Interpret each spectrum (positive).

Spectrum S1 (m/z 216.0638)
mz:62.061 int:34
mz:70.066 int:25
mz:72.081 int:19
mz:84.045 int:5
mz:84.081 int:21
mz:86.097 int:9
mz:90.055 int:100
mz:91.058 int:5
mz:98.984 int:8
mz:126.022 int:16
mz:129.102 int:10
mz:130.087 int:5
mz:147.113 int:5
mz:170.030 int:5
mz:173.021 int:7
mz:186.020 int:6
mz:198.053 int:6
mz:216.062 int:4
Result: C5H14NO6P, seen as [M+H]+; assigned to glycerol-3-phosphoethanolamine, NCCOP(=O)(O)OCC(O)CO. RT = 19 s.
Candidates for C5H14NO6P [M+H]+, with the chance of each: 90% glycerol-3-phosphoethanolamine, NCCOP(=O)(O)OCC(O)CO; 10% none of these

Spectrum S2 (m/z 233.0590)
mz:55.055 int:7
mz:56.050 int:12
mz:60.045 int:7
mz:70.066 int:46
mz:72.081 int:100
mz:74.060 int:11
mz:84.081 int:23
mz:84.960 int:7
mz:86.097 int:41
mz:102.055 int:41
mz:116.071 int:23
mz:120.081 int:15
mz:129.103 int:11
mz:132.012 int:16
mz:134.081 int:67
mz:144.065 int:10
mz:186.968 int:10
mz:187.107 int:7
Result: The ion is C8H13N2O4S+. This ion alone may not settle the call. RT = 26 s

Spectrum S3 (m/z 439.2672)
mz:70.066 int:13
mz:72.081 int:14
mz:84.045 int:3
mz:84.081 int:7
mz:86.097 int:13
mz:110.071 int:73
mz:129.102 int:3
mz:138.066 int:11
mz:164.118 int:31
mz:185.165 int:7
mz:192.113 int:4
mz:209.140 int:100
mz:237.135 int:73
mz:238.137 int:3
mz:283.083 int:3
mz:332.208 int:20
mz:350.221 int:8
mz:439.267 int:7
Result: Fragment formulas: 237.135 C11H17N4O2+, 209.140 C10H17N4O+, 164.118 C9H14N3+, 110.071 C5H8N3+. C20H35N6O5+; most likely C20H34N6O5 as [M+H]+. No structure assigned. RT = 52 s
